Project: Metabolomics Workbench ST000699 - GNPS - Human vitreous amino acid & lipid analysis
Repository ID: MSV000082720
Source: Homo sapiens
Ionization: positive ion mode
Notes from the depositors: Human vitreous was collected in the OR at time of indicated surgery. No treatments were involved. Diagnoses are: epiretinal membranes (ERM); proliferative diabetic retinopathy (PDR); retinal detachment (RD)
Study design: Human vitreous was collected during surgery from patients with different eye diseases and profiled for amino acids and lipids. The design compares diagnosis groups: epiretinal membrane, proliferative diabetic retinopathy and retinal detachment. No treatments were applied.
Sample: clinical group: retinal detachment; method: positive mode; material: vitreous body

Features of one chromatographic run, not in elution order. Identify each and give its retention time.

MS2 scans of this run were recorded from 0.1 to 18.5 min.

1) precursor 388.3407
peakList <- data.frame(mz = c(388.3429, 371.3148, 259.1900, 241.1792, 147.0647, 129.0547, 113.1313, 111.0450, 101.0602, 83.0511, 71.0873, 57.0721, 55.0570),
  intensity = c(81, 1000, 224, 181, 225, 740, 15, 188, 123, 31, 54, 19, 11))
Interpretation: Composition C22H46NO4+; not identified further. Eluted at 3.51 min.
Fragment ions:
101.0602 C5H9O2+
111.0450 C6H7O2+
129.0547 C6H9O3+
147.0647 C6H11O4+
259.1900 C14H27O4+
371.3148 C22H43O4+ (loss of NH3)
388.3429 C22H46NO4+ (precursor)

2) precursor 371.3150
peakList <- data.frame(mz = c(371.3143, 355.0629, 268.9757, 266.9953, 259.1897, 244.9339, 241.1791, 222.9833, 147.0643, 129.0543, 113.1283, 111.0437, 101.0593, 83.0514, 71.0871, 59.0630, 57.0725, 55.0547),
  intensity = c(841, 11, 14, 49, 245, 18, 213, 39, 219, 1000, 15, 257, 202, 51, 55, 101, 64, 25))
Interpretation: Composition C22H43O4+; not identified further. Likely class: Fatty Acyls. Eluted at 3.55 min.
Fragment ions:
101.0593 C5H9O2+
111.0437 C6H7O2+
129.0543 C6H9O3+
241.1791 C14H25O3+
259.1897 C14H27O4+
371.3143 C22H43O4+ (precursor)

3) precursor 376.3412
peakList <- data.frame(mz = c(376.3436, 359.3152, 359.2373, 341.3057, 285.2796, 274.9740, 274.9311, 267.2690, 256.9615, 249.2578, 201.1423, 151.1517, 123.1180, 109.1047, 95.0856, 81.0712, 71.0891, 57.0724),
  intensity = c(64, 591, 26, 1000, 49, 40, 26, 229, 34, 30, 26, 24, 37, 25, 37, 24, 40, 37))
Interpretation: C21H46NO4+; most likely C21H42O4 as [M+NH4]+. No structure assigned. Likely class: Glycerolipids. Eluted at 3.72 min.
Fragment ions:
267.2690 C18H35O+
285.2796 C18H37O2+ (loss of C3H9NO2)
341.3057 C21H41O3+ (loss of H2O + NH3)
359.3152 C21H43O4+ (loss of NH3)
376.3436 C21H46NO4+ (precursor)

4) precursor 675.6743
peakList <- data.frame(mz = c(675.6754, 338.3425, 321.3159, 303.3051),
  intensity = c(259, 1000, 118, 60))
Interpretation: Composition C44H87N2O2+; not identified further. Likely class: Fatty Acyls. Eluted at 4.51 min.
Fragment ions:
303.3051 C22H39+
321.3159 C22H41O+
338.3425 C22H44NO+
675.6754 C44H87N2O2+ (precursor)

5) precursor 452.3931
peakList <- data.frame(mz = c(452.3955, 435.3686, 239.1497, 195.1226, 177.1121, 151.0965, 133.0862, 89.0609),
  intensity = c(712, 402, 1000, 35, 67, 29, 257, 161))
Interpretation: C24H54NO6+; most likely C24H50O6 as [M+NH4]+. No structure assigned. Likely class: Organooxygen compounds. Eluted at 2.53 min.
Candidates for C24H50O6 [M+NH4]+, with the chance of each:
CCCCCCCCCCCCCCOCCOCCOCCOCCOCCO, p=43%
CCCCCCCCCCCCC(C)OCCOCCOCCOCCOCCO (in silico), p=5%
other, p=52%
Fragment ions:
239.1497 C10H23O6+
435.3686 C24H51O6+ (loss of NH3)
452.3955 C24H54NO6+ (precursor)

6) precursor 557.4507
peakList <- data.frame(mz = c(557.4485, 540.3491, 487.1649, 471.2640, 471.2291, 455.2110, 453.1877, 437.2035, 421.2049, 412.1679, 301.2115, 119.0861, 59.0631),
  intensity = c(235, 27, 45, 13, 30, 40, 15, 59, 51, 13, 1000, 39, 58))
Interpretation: Composition C31H61N2O6+; not identified further. This ion alone may not settle the call. Eluted at 2.32 min.
Fragment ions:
301.2115 C15H29N2O4+
557.4485 C31H61N2O6+ (precursor)

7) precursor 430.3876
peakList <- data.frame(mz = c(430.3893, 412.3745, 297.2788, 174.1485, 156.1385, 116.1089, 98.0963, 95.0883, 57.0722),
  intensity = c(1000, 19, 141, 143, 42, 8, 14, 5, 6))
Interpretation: C25H52NO4+; most likely C25H51NO4 as [M+H]+. No structure assigned. Eluted at 4.31 min.
Candidates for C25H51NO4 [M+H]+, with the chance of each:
CCCCCCCCCCCCCCCC(=O)OC(C)CN(CC(C)O)CC(C)O (in silico), p=17%
other, p=83%
Fragment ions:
98.0963 C6H12N+
156.1385 C9H18NO+
174.1485 C9H20NO2+
297.2788 C19H37O2+
430.3893 C25H52NO4+ (precursor)

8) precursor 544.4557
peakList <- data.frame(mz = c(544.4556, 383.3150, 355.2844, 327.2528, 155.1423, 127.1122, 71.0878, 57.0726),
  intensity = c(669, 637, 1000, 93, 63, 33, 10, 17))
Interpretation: Composition C31H62NO6+; not identified further. Likely class: Glycerolipids. Eluted at 6.05 min.
Fragment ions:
155.1423 C10H19O+
327.2528 C19H35O4+
355.2844 C21H39O4+
383.3150 C23H43O4+
544.4556 C31H62NO6+ (precursor)

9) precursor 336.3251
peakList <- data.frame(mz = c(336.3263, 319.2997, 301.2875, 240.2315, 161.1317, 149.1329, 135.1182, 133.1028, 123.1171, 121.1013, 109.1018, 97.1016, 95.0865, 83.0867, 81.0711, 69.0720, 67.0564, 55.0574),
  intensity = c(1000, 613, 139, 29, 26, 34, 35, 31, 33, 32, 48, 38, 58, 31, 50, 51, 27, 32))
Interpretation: Composition C22H42NO+; not identified further. Eluted at 3.86 min.
Fragment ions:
95.0865 C7H11+
97.1016 C7H13+
109.1018 C8H13+
121.1013 C9H13+
123.1171 C9H15+
149.1329 C11H17+
161.1317 C12H17+
240.2315 C15H30NO+ (loss of C7H12)
301.2875 C22H37+ (loss of H2O + NH3)
319.2997 C22H39O+ (loss of NH3)
336.3263 C22H42NO+ (precursor)

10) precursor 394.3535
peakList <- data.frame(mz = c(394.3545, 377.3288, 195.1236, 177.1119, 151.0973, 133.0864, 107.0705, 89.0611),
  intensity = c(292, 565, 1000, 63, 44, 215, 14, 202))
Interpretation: C21H48NO5+; most likely C21H44O5 as [M+NH4]+. No structure assigned. Likely class: Organooxygen compounds. Eluted at 2.21 min.
Candidates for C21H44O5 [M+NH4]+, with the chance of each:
2-[2-[2-(2-tridecoxyethoxy)ethoxy]ethoxy]ethanol, CCCCCCCCCCCCCOCCOCCOCCOCCO, p=26%
2-[2-[2-[2-(11-methyldodecoxy)ethoxy]ethoxy]ethoxy]ethanol, CC(C)CCCCCCCCCCOCCOCCOCCOCCO, p=3%
other, p=71%
Fragment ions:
151.0973 C6H15O4+
195.1236 C8H19O5+
377.3288 C21H45O5+ (loss of NH3)
394.3545 C21H48NO5+ (precursor)

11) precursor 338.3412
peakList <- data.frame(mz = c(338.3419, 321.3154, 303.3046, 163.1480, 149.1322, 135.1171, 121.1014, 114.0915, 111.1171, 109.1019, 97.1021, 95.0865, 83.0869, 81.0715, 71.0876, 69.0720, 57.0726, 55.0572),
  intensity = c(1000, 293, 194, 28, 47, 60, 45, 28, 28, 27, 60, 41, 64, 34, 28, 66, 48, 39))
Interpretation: Composition C22H44NO+; not identified further. Likely class: Fatty Acyls. Eluted at 4.49 min.
Fragment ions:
95.0865 C7H11+
97.1021 C7H13+
109.1019 C8H13+
111.1171 C8H15+
114.0915 C6H12NO+
121.1014 C9H13+
135.1171 C10H15+
149.1322 C11H17+
163.1480 C12H19+
303.3046 C22H39+ (loss of H2O + NH3)
321.3154 C22H41O+ (loss of NH3)
338.3419 C22H44NO+ (precursor)

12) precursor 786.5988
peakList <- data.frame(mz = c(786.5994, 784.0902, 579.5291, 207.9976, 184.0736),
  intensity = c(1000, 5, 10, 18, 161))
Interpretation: Composition C44H85NO8P+; not identified further. Eluted at 6.87 min.
Fragment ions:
184.0736 C5H15NO4P+
786.5994 C44H85NO8P+ (precursor)

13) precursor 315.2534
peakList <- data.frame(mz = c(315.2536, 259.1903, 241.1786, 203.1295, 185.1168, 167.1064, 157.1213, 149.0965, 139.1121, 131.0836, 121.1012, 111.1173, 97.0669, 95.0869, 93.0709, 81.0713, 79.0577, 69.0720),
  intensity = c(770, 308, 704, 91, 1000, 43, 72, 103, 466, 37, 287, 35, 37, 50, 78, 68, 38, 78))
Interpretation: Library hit: Dibutyl sebacate; C18H34O4; [M+H]+; CCCCOC(=O)CCCCCCCCC(=O)OCCCC. (Lipids and lipid-like molecules > Fatty Acyls). Eluted at 2.35 min.
Fragment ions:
93.0709 C7H9+
111.1173 C8H15+
121.1012 C9H13+
139.1121 C9H15O+
149.0965 C10H13O+
167.1064 C10H15O2+
185.1168 C10H17O3+
241.1786 C14H25O3+ (*C(=O)CCCCCCCCC(=O)OCCCC)
315.2536 C18H35O4+ (precursor)

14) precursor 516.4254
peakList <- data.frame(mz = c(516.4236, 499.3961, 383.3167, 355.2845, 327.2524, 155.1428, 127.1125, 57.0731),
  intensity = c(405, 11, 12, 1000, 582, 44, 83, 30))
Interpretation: C29H58NO6+; most likely C29H54O6 as [M+NH4]+. No structure assigned. Likely class: Glycerolipids. Eluted at 2.30 min.
Fragment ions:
127.1125 C8H15O+
155.1428 C10H19O+
327.2524 C19H35O4+
355.2845 C21H39O4+
516.4236 C29H58NO6+ (precursor)

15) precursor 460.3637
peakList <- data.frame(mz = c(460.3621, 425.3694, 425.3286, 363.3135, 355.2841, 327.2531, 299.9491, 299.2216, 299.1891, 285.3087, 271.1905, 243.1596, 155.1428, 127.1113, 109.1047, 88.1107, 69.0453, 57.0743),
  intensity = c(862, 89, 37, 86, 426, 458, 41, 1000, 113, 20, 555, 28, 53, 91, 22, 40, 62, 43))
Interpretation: C25H50NO6+; most likely C25H46O6 as [M+NH4]+. No structure assigned. Eluted at 6.07 min.
Fragment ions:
127.1113 C8H15O+
155.1428 C10H19O+
271.1905 C15H27O4+
299.2216 C17H31O4+
327.2531 C19H35O4+
355.2841 C21H39O4+
460.3621 C25H50NO6+ (precursor)

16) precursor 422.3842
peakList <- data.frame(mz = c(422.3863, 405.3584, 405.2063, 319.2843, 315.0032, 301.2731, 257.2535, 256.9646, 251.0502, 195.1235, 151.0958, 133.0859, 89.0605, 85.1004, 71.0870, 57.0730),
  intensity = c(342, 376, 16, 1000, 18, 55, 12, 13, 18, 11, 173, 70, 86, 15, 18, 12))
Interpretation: C23H52NO5+; most likely C23H48O5 as [M+NH4]+. No structure assigned. Likely class: Organooxygen compounds. Eluted at 2.86 min.
Fragment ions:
151.0958 C6H15O4+
319.2843 C18H39O4+
405.3584 C23H49O5+ (loss of NH3)
422.3863 C23H52NO5+ (precursor)

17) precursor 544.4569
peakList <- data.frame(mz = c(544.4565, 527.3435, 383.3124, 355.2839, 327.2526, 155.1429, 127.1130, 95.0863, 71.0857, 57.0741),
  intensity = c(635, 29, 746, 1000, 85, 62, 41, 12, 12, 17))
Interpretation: C31H62NO6+; most likely C31H58O6 as [M+NH4]+. No structure assigned. Likely class: Glycerolipids. Eluted at 2.31 min.
Fragment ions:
155.1429 C10H19O+
327.2526 C19H35O4+
355.2839 C21H39O4+
544.4565 C31H62NO6+ (precursor)

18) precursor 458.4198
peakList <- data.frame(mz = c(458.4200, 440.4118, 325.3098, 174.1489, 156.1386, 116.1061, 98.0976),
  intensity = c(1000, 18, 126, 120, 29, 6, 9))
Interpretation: C27H56NO4+; most likely C27H55NO4 as [M+H]+. No structure assigned. Likely class: Fatty Acyls. Eluted at 5.23 min.
Candidates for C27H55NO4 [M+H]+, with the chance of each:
CCCCCCCCCCCCCCCCCC(=O)OC(C)CN(CC(C)O)CC(C)O (in silico), p=10%
other, p=90%
Fragment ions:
116.1061 C6H14NO+
156.1386 C9H18NO+
174.1489 C9H20NO2+
325.3098 C21H41O2+
440.4118 C27H54NO3+ (loss of H2O)
458.4200 C27H56NO4+ (precursor)

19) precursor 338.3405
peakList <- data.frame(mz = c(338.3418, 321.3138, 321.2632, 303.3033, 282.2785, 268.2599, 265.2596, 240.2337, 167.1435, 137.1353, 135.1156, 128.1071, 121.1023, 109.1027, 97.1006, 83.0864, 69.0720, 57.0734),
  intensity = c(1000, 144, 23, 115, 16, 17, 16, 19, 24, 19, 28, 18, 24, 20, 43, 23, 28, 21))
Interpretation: C22H44NO+; most likely C22H43NO as [M+H]+. No structure assigned. Likely class: Fatty Acyls. Eluted at 3.90 min.
Fragment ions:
83.0864 C6H11+
97.1006 C7H13+
121.1023 C9H13+
128.1071 C7H14NO+
167.1435 C11H19O+
240.2337 C15H30NO+ (loss of C7H14)
282.2785 C18H36NO+ (loss of C4H8)
303.3033 C22H39+ (loss of H2O + NH3)
321.3138 C22H41O+ (loss of NH3)
338.3418 C22H44NO+ (precursor)

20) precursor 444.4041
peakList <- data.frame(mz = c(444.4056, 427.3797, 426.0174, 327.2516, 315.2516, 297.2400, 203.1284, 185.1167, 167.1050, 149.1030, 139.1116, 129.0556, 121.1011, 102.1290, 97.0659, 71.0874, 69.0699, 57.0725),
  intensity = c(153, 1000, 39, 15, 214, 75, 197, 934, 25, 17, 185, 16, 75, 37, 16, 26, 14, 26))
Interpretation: Composition C26H54NO4+; not identified further. Eluted at 5.60 min.
Fragment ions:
121.1011 C9H13+
139.1116 C9H15O+
185.1167 C10H17O3+
203.1284 C10H19O4+
315.2516 C18H35O4+
427.3797 C26H51O4+ (loss of NH3)
444.4056 C26H54NO4+ (precursor)

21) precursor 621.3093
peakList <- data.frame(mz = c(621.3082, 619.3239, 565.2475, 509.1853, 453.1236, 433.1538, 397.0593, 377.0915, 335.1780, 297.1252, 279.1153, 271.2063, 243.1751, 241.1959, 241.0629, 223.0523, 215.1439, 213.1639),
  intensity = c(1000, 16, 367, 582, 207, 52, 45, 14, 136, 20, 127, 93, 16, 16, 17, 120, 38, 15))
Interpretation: C33H51O7P2+; most likely C33H50O7P2 as [M+H]+. No structure assigned. Likely class: Benzene and substituted derivatives. Eluted at 4.72 min.
Candidates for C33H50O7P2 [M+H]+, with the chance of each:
CC(C)(C)c1ccc(OP2OCC3(CO2)COP(=O)(Oc2ccc(C(C)(C)C)cc2C(C)(C)C)OC3)c(C(C)(C)C)c1, p=30%
CC(C)(C)c1ccc(OP2(=O)OCC3(CO2)COP(=O)(c2ccc(C(C)(C)C)cc2C(C)(C)C)OC3)c(C(C)(C)C)c1 (in silico), p=4%
other, p=66%
Fragment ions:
215.1439 C15H19O+
223.0523 C11H12O3P+
271.2063 C19H27O+
397.0593 C17H19O7P2+
433.1538 C19H31O7P2+
453.1236 C21H27O7P2+
509.1853 C25H35O7P2+
565.2475 C29H43O7P2+ (loss of C4H8)
621.3082 C33H51O7P2+ (precursor)

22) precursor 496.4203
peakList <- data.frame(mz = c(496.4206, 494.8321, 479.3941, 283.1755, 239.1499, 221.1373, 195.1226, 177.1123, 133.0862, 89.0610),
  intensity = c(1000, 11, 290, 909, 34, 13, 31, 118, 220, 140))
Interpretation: C26H58NO7+; most likely C26H54O7 as [M+NH4]+. No structure assigned. Eluted at 2.50 min.
Candidates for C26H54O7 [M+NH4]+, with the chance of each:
3,6,9,12,15,18-Hexaoxadotriacontan-1-ol, CCCCCCCCCCCCCCOCCOCCOCCOCCOCCOCCO, p=30%
CCCCCCCCCCCCC(C)OCCOCCOCCOCCOCCOCCO (in silico), p=7%
other, p=63%
Fragment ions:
283.1755 C12H27O7+
479.3941 C26H55O7+ (loss of NH3)
496.4206 C26H58NO7+ (precursor)

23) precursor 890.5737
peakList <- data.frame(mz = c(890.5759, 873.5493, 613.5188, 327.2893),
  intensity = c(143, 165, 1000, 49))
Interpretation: C46H85NO13P+; most likely C46H81O13P as [M+NH4]+. No structure assigned. Eluted at 5.62 min.
Fragment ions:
327.2893 C20H39O3+
613.5188 C40H69O4+
873.5493 C46H82O13P+ (loss of NH3)
890.5759 C46H85NO13P+ (precursor)

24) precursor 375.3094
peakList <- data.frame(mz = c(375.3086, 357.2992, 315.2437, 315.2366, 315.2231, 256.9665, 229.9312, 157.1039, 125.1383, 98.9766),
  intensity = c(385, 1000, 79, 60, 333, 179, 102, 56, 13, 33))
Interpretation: C21H43O5+; most likely C21H42O5 as [M+H]+. No structure assigned. Eluted at 2.55 min.
Fragment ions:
357.2992 C21H41O4+ (loss of H2O)
375.3086 C21H43O5+ (precursor)
